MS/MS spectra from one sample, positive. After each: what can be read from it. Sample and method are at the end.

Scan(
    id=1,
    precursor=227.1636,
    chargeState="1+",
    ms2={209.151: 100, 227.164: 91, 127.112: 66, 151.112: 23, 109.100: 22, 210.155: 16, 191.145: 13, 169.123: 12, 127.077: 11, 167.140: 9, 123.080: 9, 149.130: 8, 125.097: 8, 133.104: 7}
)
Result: Composition C13H23O3+; not identified further. Estimated probability 1.00. Retention 179 s.
Peaks:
227.164 C13H23O3+ precursor
209.151 C13H21O2+ (H2O lost)
191.145 C13H19O+ (2 H2O lost)
169.123 C10H17O2+ (C3H6O lost)
151.112 C10H15O+ (C3H8O2 lost)
127.112 C8H15O+ (C5H8O2 lost)
127.077 C7H11O2+ (C6H12O lost)
125.097 C8H13O+ (C5H10O2 lost)
123.080 C8H11O+ (C5H12O2 lost)
109.100 C8H13+ (C5H10O3 lost)

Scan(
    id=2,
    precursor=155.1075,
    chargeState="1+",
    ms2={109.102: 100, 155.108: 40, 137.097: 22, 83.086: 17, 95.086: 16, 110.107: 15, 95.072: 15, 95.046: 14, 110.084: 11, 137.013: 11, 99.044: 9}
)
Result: C9H15O2+; most likely C9H14O2 as [M+H]+. No structure assigned. Estimated probability 0.95. Retention 262 s.
Peaks:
155.108 C9H15O2+ precursor
137.097 C9H13O+ (H2O lost)
109.102 C8H13+ (CH2O2 lost)
99.044 C5H7O2+ (C4H8 lost)
95.086 C7H11+ (C2H4O2 lost)
83.086 C6H11+ (C3H4O2 lost)
Ranked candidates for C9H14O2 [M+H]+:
2-nonen-4-olide, CCCCCC1C=CC(=O)O1: 43%
2-butan-2-yl-2,3-dihydropyran-6-one, CCC(C)C1CC=CC(=O)O1: 5%
2-butyl-3-methyl-2H-furan-5-one, CCCCC1OC(=O)C=C1C: 3%
something else: 49%

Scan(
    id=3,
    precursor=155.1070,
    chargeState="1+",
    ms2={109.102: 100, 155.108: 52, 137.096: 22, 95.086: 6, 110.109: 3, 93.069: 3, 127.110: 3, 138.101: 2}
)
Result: C9H15O2+; most likely C9H14O2 as [M+H]+. No structure assigned. Estimated probability 0.97. Retention 259 s.
Peaks:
155.108 C9H15O2+ precursor
137.096 C9H13O+ (H2O lost)
109.102 C8H13+ (CH2O2 lost)
95.086 C7H11+ (C2H4O2 lost)
Ranked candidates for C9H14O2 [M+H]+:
2-nonen-4-olide, CCCCCC1C=CC(=O)O1: 43%
2-butan-2-yl-2,3-dihydropyran-6-one, CCC(C)C1CC=CC(=O)O1: 5%
2-butyl-3-methyl-2H-furan-5-one, CCCCC1OC(=O)C=C1C: 3%
something else: 49%

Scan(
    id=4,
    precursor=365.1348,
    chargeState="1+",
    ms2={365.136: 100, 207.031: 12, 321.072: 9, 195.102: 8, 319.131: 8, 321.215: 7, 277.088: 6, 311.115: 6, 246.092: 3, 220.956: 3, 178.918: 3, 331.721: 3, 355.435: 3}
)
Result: Composition C20H22NaO5+; not identified further. This ion alone may not settle the call. Estimated probability 0.90. Retention 149 s.
Peaks:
365.136 C20H22NaO5+ precursor
321.072 C17H14NaO5+ (C3H8 lost)
319.131 C19H20NaO3+ (CH2O2 lost)
277.088 C18H13O3+ (C2H9NaO2 lost)
207.031 C10H7O5+ (C10H15Na lost)
195.102 C11H15O3+ (C9H7NaO2 lost)

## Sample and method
Sample origin: Homo sapiens
MS platform: maXis
Treatment: decomposition of donor body outdoors
Extract: 80% methanol
Clinical group: deceased
Material: skin swab
Method: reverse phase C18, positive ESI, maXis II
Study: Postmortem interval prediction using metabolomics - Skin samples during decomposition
